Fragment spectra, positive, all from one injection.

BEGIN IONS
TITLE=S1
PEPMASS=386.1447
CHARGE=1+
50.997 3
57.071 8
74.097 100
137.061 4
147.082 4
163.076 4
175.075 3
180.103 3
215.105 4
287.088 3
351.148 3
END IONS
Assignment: Composition C17H24NO9+; not identified further. This ion alone may not settle the call. Eluted at 2.4 min.
Peak assignments: 57.071 = C4H9+ | 74.097 = C4H12N+ | 163.076 = C10H11O2+

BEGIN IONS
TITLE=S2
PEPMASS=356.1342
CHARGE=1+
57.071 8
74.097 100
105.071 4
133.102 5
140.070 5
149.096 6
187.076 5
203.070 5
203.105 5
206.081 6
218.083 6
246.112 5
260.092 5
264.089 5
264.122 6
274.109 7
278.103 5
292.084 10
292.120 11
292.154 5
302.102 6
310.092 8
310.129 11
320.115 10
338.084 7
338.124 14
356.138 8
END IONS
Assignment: Composition C16H22NO8+; not identified further. Eluted at 2.3 min.
Peak assignments: 57.071 = C4H9+ | 74.097 = C4H12N+ | 105.071 = C8H9+ | 133.102 = C10H13+ | 140.070 = C7H10NO2+ | 149.096 = C10H13O+ | 187.076 = C12H11O2+ (loss of C4H11NO6) | 203.070 = C12H11O3+ (loss of C4H11NO5) | 206.081 = C11H12NO3+ (loss of C5H10O5) | 218.083 = C12H12NO3+ (loss of C4H10O5) | 260.092 = C14H14NO4+ (loss of C2H8O4) | 274.109 = C15H16NO4+ (loss of CH6O4) | 278.103 = C14H16NO5+ (loss of C2H6O3) | 292.120 = C15H18NO5+ (loss of CH2O2 + H2O) | 302.102 = C16H16NO5+ (loss of 3 H2O) | 310.092 = C14H16NO7+ (loss of C2H6O) | 310.129 = C15H20NO6+ (loss of CH2O2) | 320.115 = C16H18NO6+ (loss of 2 H2O) | 338.124 = C16H20NO7+ (loss of H2O) | 356.138 = precursor

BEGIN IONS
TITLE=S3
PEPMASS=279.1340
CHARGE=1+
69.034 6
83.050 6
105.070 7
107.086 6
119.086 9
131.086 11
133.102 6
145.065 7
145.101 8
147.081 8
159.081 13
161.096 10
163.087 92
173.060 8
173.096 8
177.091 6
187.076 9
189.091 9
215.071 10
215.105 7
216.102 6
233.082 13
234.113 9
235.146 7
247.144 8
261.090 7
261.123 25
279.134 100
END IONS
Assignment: Tentative composition C14H19N2O4+. Eluted at 2.3 min.
Peak assignments: 69.034 = C4H5O+ | 83.050 = C5H7O+ (loss of C9H12N2O3) | 105.070 = C8H9+ (loss of C6H10N2O4) | 107.086 = C8H11+ (loss of C6H8N2O4) | 119.086 = C9H11+ (loss of C5H8N2O4) | 131.086 = C10H11+ (loss of C4H8N2O4) | 133.102 = C10H13+ (loss of C4H6N2O4) | 145.065 = C10H9O+ (loss of C4H10N2O3) | 145.101 = C11H13+ (loss of C3H6N2O4) | 147.081 = C10H11O+ (loss of C4H8N2O3) | 159.081 = C11H11O+ (loss of C3H8N2O3) | 161.096 = C11H13O+ (loss of C3H6N2O3) | 163.087 = C9H11N2O+ (loss of C5H8O3) | 173.060 = C11H9O2+ (loss of C3H10N2O2) | 173.096 = C12H13O+ (loss of C2H6N2O3) | 177.091 = C11H13O2+ (loss of C3H6N2O2) | 187.076 = C12H11O2+ (loss of C2H8N2O2) | 189.091 = C12H13O2+ (loss of C2H6N2O2) | 215.071 = C13H11O3+ (loss of CH8N2O) | 233.082 = C13H13O4+ (loss of CH6N2) | 234.113 = C13H16NO3+ (loss of CH3NO) | 235.146 = C13H19N2O2+ (loss of CO2) | 279.134 = precursor

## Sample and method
Source given for the study: environmental samples
Instrument: Q Exactive HF
Preparation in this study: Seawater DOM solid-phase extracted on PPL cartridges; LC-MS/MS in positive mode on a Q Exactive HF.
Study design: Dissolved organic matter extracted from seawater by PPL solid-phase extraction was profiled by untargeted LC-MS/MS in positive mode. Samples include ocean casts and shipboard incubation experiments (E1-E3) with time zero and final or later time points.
This injection: material: seawater dissolved organic matter; setting: incubation experiment E2; extract: PPL solid-phase extraction; method: LC-MS/MS positive mode, Q Exactive HF
Data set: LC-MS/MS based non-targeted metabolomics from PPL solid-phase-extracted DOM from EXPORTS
Keywords: DOM, LC-MS/MS
MassIVE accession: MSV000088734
